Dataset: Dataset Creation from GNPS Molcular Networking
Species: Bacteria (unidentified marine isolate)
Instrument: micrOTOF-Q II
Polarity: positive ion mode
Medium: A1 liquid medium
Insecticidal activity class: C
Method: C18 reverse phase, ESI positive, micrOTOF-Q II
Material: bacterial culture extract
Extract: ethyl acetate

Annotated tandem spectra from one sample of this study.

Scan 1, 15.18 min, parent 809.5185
333.220 13 C24H29O+
334.225 7
335.235 8 C24H31O+
351.230 40 C24H31O2+
352.234 26
353.246 24 C24H33O2+
354.248 6
369.242 100 C24H33O3+
370.244 48
371.257 76 C24H35O3+
372.260 14
387.252 99 C24H35O4+
388.257 52
389.265 29 C24H37O4+
390.269 5
407.278 27 C24H39O5+
408.278 5
809.518 9 precursor
Result: Ion formula C48H73O10+; adduct and structure open. Class: Steroids and steroid derivatives. Confidence 0.96.

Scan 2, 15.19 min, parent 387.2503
105.067 11
107.083 4
119.084 6 C9H11+
293.190 4 C21H25O+ loss of C3H10O3
333.222 16 C24H29O+ loss of 3 H2O
341.248 7 C23H33O2+ loss of CH2O2
351.231 71 C24H31O2+ loss of 2 H2O
352.234 19
369.241 100 C24H33O3+ loss of H2O
370.244 29
371.248 5
387.251 15 precursor
Result: Ion formula C24H35O4+; adduct and structure open. Class: Steroids and steroid derivatives. May be an in-source fragment. Confidence 0.99. Co-elutes with 1, which gives this ion as a fragment: possibly formed in the source.

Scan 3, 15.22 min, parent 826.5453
333.221 4 C24H29O+
351.230 18 C24H31O2+
352.234 10 C16H34NO7+
369.242 42 C24H33O3+
370.244 21
387.251 11 C24H35O4+
388.254 5
422.289 100 C24H40NO5+
423.292 61
424.296 13
Result: Ion C48H76NO10+, likely [2M+NH4]+ of C24H36O5; structure open. Class: Steroids and steroid derivatives. This ion alone may not settle the call. Confidence 0.91.

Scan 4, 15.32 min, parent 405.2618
105.069 8
107.087 4
119.081 6
305.222 7 C23H29+ loss of CH8O5
323.234 19 C23H31O+ loss of CH6O4
324.237 6
333.218 12 C24H29O+ loss of H8O4
351.229 49 C24H31O2+ loss of 3 H2O
352.233 10
369.242 100 C24H33O3+ loss of 2 H2O
370.247 23
387.253 14 C24H35O4+ loss of H2O
388.259 5
Result: [M+H]+ of 3a-7,12-diketo-cholanic-acid (C24H36O5); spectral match. C1C(O)CCC2(C)C1CC(=O)C1C2CC(=O)C2(C)C(C(C)CCC(=O)O)CCC12 Ambiguous: CC(CCC(=O)O)C1CCC2C3C(=O)C(=O)C4CC(O)CCC4(C)C3CCC12C fits too. Compound class: Lipids and lipid-like molecules / Steroids and steroid derivatives.

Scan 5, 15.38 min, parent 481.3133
107.079 5
301.214 10 C20H29O2+ loss of C7H16O5
325.262 4
335.236 21 C24H31O+ loss of C3H14O6
336.240 7
337.243 6
353.245 100 C24H33O2+ loss of C3H12O5
354.250 19
371.254 21 C24H35O3+ loss of C3H10O4
372.259 6
427.276 11
429.296 26
445.298 43 C27H41O5+ loss of 2 H2O
446.297 11
447.309 9
462.192 4
479.278 5
Result: Ion C27H45O7+, likely [M+H]+ of C27H44O7; structure open. Class: Steroids and steroid derivatives. Confidence 0.91.

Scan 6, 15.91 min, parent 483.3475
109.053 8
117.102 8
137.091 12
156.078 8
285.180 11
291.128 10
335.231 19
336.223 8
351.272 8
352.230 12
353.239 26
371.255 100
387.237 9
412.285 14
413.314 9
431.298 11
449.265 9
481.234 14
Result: Unassigned.

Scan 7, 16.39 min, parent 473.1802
314.130 100 C20H16N3O+ loss of C6H9NO4
315.129 25 C17H19N2O4+ loss of C9H6N2O
316.130 5
342.123 24 C21H16N3O2+ loss of C5H9NO3
Result: Ion C26H25N4O5+, likely [M+H]+ of C26H24N4O5; structure open. Class: Carboxylic acids and derivatives. Confidence 0.95.

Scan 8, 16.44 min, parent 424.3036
119.085 4 C9H11+
335.236 7 C24H31O+ loss of H11NO4
353.246 21 C24H33O2+ loss of H9NO3
354.250 6
355.262 5
371.257 100 C24H35O3+ loss of 2 H2O + NH3
372.259 25
373.265 5
424.304 7 precursor
Result: Ion formula C24H42NO5+; adduct and structure open. Class: Steroids and steroid derivatives. Confidence 1.00.

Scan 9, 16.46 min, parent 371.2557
91.050 2
105.068 7 C8H9+
107.085 3 C8H11+
117.068 3 C9H9+
119.085 5 C9H11+
131.083 3 C10H11+
133.100 2 C10H13+
143.085 2 C11H11+
145.100 3 C11H13+
265.195 3 C20H25+ loss of C4H10O3
283.203 2 C20H27O+ loss of C4H8O2
301.215 2 C20H29O2+ loss of C4H6O
335.235 11 C24H31O+ loss of 2 H2O
336.240 3
353.246 29 C24H33O2+ loss of H2O
354.250 9
355.260 13
371.256 100 precursor
Result: Ion formula C24H35O3+; adduct and structure open. Class: Steroids and steroid derivatives. May be an in-source fragment. Confidence 0.99.

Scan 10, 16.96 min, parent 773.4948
121.058 4
281.130 5 C22H17+
333.214 6
350.205 4
351.225 14
352.238 13
362.121 4
369.244 39
370.244 20
387.250 100 C24H35O4+
388.259 24
389.268 6 C24H37O4+
424.144 4
428.287 4
432.270 4
447.264 4
Result: Ion formula C48H69O8+; adduct and structure open. Class: Steroids and steroid derivatives. Confidence 0.93.

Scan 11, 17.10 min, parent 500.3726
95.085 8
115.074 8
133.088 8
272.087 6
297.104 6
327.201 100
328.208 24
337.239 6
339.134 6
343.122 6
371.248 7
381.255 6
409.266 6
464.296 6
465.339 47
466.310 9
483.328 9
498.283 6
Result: Unknown.

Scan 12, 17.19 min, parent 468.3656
107.084 8 C8H11+
109.101 14 C8H13+
119.086 7 C9H11+
363.302 7
371.253 10
379.303 28
380.305 8
381.314 26
397.309 100 C27H41O2+ loss of H9NO3
398.309 23
399.325 24
413.265 17
415.320 52 C27H43O3+ loss of 2 H2O + NH3
416.315 18 C26H42NO3+ loss of CH8O2
417.333 9
430.259 6
466.312 6
468.363 10 precursor
Result: Ion formula C27H50NO5+; adduct and structure open. Class: Steroids and steroid derivatives. Confidence 1.00.

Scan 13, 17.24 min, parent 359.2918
105.068 11 C8H9+
107.084 5 C8H11+
119.083 4
341.283 100 C24H37O+ loss of H2O
342.285 29
357.278 26
359.292 16 precursor
Result: Ion formula C24H39O2+; adduct and structure open. Confidence 0.98.

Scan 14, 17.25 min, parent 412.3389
105.069 8 C8H9+
107.086 8 C8H11+
119.084 7 C9H11+
339.267 8
340.269 5
341.282 100 C24H37O+ loss of H9NO3
342.285 24
357.277 82
358.281 43
359.293 60 C24H39O2+ loss of 2 H2O + NH3
360.296 13
Result: Ion C24H46NO4+, likely [M+NH4]+ of C24H42O4; structure open. Class: Steroids and steroid derivatives. Confidence 0.95.
Chance of each structure for C24H42O4 [M+NH4]+: 22% 5beta-Cholane-3alpha,7alpha,12alpha,24-tetrol, CC(CCCO)C1CCC2C3C(O)CC4CC(O)CCC4(C)C3CC(O)C12C | 3% 5beta-Cholane-3alpha,7alpha,23,24-tetrol, CC(CC(O)CO)C1CCC2C3C(O)CC4CC(O)CCC4(C)C3CCC12C | 75% none of these

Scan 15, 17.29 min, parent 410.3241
105.068 5 C8H9+
107.083 5 C8H11+
119.083 5 C9H11+
339.269 11 C24H35O+ loss of H9NO3
341.283 28
357.278 100 C24H37O2+ loss of 2 H2O + NH3
358.280 23
359.290 17
410.323 5 precursor
Result: Formula C24H40O4, ion [M+NH4]+. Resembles Deoxycholic acid (CC(CCC(=O)O)C1CCC2C3CCC4CC(O)CCC4(C)C3CC(O)C12C) but not peak for peak; possibly an isomer. Ambiguous: ChenoDeoxyCholic acid (CC(CCC(=O)O)C1CCC2C3C(O)CC4CC(O)CCC4(C)C3CCC12C) fits too. (Lipids and lipid-like molecules > Steroids and steroid derivatives)

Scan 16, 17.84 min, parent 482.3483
411.289 12 C27H39O3+ loss of H9NO3
413.310 4
429.298 100 C27H41O4+ loss of 2 H2O + NH3
430.302 24
431.310 8
482.350 26 precursor
Result: Ion C27H48NO6+, likely [M+NH4]+ of C27H44O6; structure open. Class: Steroids and steroid derivatives. Confidence 0.91.
Chance of each structure for C27H44O6 [M+NH4]+: 13% Ecdysone, CC(C(O)CCC(C)(C)O)C1CCC2(O)C3=CC(=O)C4CC(O)C(O)CC4(C)C3CCC12C | 4% CC(=CCCC(C)C1CCC2C3C(O)C(O)C4CC(O)CCC4(C)C3CC(O)C12C)C(=O)O | 3% CC(CCCC(C)C1CCC2C3C(CCC12C)C1(C)CCC(O)(O)CC1=CC3(O)O)C(=O)O | 80% none of these

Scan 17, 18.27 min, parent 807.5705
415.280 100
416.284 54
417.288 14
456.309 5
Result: Ion formula C48H80NaO8+; adduct and structure open. Class: Steroids and steroid derivatives. Confidence 1.00.

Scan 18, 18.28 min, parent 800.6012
337.251 20 C24H33O+
338.253 12 C16H36NO6+
339.266 14 C24H35O+
355.263 46 C24H35O2+
356.265 24
357.279 100 C24H37O2+
358.281 48
373.273 34 C24H37O3+
374.273 17
375.289 75 C24H39O3+
376.291 38
391.282 81 C24H39O4+
392.290 43
393.293 9
408.308 45 C24H42NO4+
409.311 29
410.323 46 C24H44NO4+
411.324 19
Result: Ion formula C48H82NO8+; adduct and structure open. Class: Steroids and steroid derivatives. Confidence 0.93.

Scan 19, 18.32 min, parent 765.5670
121.091 6
321.252 9
337.255 8 C17H37O6+
339.272 19
341.243 7 C23H33O2+
355.258 15 C24H35O2+
357.098 6 C19H17O7+
357.278 100 C24H37O2+
358.283 19
359.257 14 C23H35O3+
373.270 12 C24H37O3+
374.275 8
375.288 16 C24H39O3+
391.284 19 C24H39O4+
392.280 11
451.279 10 C29H39O4+
763.359 10
763.520 10
Result: Ion formula C48H77O7+; adduct and structure open. Class: Steroids and steroid derivatives. Confidence 0.96.
Chance of each structure for C48H76O7 [M+H]+: 37% CC(CCC(=O)OC1CCC2(C)C(C1)CC(O)C1C2CCC2(C)C(C(C)CCC(=O)O)CCC12)C1CCC2C3C(=O)CC4CC(O)CCC4(C)C3CCC12C | 6% CC(CCC(=O)OC1CCC2(C)C(CCC3C2CC(O)C2(C)C(C(C)CCC(=O)O)CCC32)C1)C1CCC2C3CCC4CC(O)CCC4(C)C3CC(=O)C12C | 57% none of these

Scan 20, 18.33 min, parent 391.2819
105.066 14
107.091 12
119.082 8
129.066 5
131.086 5 C10H11+
147.118 4 C11H15+
319.239 15 C24H31+ loss of H8O4
320.233 4
337.252 47 C24H33O+ loss of 3 H2O
338.254 7
355.260 100 C24H35O2+ loss of 2 H2O
356.269 18
357.269 7
371.266 5
373.274 17 C24H37O3+ loss of H2O
374.271 8
Result: Ion formula C24H39O4+; adduct and structure open. Class: Steroids and steroid derivatives. Confidence 1.00. Co-elutes with 18, which gives this ion as a fragment: possibly formed in the source.

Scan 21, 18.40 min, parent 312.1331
140.049 12 C10H6N+ loss of C7H12N2O3
167.061 10 C11H7N2+ loss of C6H11NO3
266.130 100 C16H16N3O+ loss of CH2O2
267.132 20
312.135 34 precursor
Result: Ion C17H18N3O3+, likely [M+H]+ of C17H17N3O3; structure open. Confidence 0.99.
Chance of each structure for C17H17N3O3 [M+H]+: 46% CC(C)C(NC(=O)c1cc2c(cn1)[nH]c1ccccc12)C(=O)O | 54% none of these

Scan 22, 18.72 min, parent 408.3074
105.067 15 C8H9+
107.085 10 C8H11+
119.085 10 C9H11+
145.100 6 C11H13+
266.130 50
294.125 18
309.258 64 C23H33+ loss of CH9NO4
310.262 12
327.263 6
337.254 21 C24H33O+ loss of H9NO3
338.259 7
353.246 8
355.262 96 C24H35O2+ loss of 2 H2O + NH3
356.267 28
373.272 100 C24H37O3+ loss of H2O + NH3
374.276 22
391.277 15
392.283 8
Result: Ion formula C24H42NO4+; adduct and structure open. Class: Steroids and steroid derivatives. Confidence 1.00.

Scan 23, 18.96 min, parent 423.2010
280.145 100 C17H18N3O+ loss of C6H9NO3
281.143 14
308.139 23 C18H18N3O2+ loss of C5H9NO2
353.250 4
371.259 27
372.268 6
389.262 5
Result: Ion C23H27N4O4+, likely [M+H]+ of C23H26N4O4; structure open. Class: Carboxylic acids and derivatives. Confidence 0.93.
Chance of each structure for C23H26N4O4 [M+H]+: 18% CCC(C)C(NC(=O)c1cc2c(cn1)[nH]c1ccccc12)C(=O)N1CCCC1C(=O)O | 15% CC(C)CC(NC(=O)c1cc2c(cn1)[nH]c1ccccc12)C(=O)N1CCCC1C(=O)O | 67% none of these

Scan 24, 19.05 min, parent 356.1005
255.090 13 C18H11N2+ loss of C3H3NO3
280.086 5 C19H10N3+ loss of C2H4O3
281.092 22
282.097 33
283.104 7
289.084 5 C19H13O3+ loss of C2HN3
292.088 4
310.097 79 C20H12N3O+ loss of CH2O2
311.100 18
328.109 33 C20H14N3O2+ loss of CO
329.112 6
338.094 19 C21H12N3O2+ loss of H2O
339.089 3
356.104 100 precursor
Result: Ion C21H14N3O3+, likely [M+H]+ of C21H13N3O3; structure open. Confidence 0.94.
Chance of each structure for C21H13N3O3 [M+H]+: 33% O=C(O)c1cc2c([nH]c3ccccc32)c(=O)c(-c2c[nH]c3ccccc23)n1 | 4% Pityriacitrin B, O=C(O)c1cc2c([nH]c3ccccc32)c(C(=O)c2c[nH]c3ccccc23)n1 | 63% none of these

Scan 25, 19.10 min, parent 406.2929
105.069 9 C8H9+
107.086 5 C8H11+
119.084 6 C9H11+
325.253 31 C23H33O+ loss of CH7NO3
326.257 8
335.241 5
353.248 20 C24H33O2+ loss of 2 H2O + NH3
354.252 5
371.258 100 C24H35O3+ loss of H2O + NH3
372.261 25
389.268 19 C24H37O4+ loss of NH3
390.271 5
Result: Ion C24H40NO4+, likely [M+NH4]+ of C24H36O4; structure open. Class: Steroids and steroid derivatives. Confidence 0.96.
Chance of each structure for C24H36O4 [M+NH4]+: 45% 3,12-Diketocholanic acid, CC(CCC(=O)O)C1CCC2C3CCC4CC(=O)CCC4(C)C3CC(=O)C12C | 7% 3,7-Diketocholanic acid, CC(CCC(=O)O)C1CCC2C3C(=O)CC4CC(=O)CCC4(C)C3CCC12C | 48% none of these

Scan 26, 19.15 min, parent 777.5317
307.250 5 C16H35O5+
325.252 32 C23H33O+
326.254 14
335.233 6 C24H31O+
336.237 4
353.248 15
354.245 7
371.255 94 C24H35O3+
372.263 26
373.267 8
389.268 100 C24H37O4+
390.273 39
391.162 5
391.280 5 C24H39O4+
Result: Ion formula C48H73O8+; adduct and structure open. Class: Steroids and steroid derivatives. Confidence 1.00.

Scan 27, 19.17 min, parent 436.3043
91.050 6
105.068 9 C8H9+
109.063 7 C7H9O+
272.189 5
309.181 4
333.223 11 C24H29O+ loss of CH13NO4
351.228 51 C24H31O2+ loss of CH11NO3
352.234 6
365.277 5
369.241 100 C24H33O3+ loss of CH9NO2
370.243 17
371.254 13 C24H35O3+ loss of CH7NO2
383.261 27 C25H35O3+ loss of 2 H2O + NH3
384.264 16
389.260 6
401.270 74 C25H37O4+ loss of H2O + NH3
402.264 27 C24H36NO4+ loss of CH6O
403.277 6
Result: Ion formula C25H42NO5+; adduct and structure open. Class: Steroids and steroid derivatives. Confidence 0.97.

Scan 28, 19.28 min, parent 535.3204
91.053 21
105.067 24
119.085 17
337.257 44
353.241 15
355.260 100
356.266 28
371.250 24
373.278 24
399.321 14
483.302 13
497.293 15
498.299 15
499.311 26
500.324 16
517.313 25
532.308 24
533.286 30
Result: Unassigned.

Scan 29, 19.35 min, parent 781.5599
337.250 13 C24H33O+
338.253 5
355.262 60 C24H35O2+
356.266 26
373.272 100 C24H37O3+
374.274 36
375.279 5
391.280 9 C24H39O4+
745.543 6 C48H73O6+ loss of 2 H2O
746.539 5
Result: Ion formula C48H77O8+; adduct and structure open. Class: Steroids and steroid derivatives. Confidence 1.00.
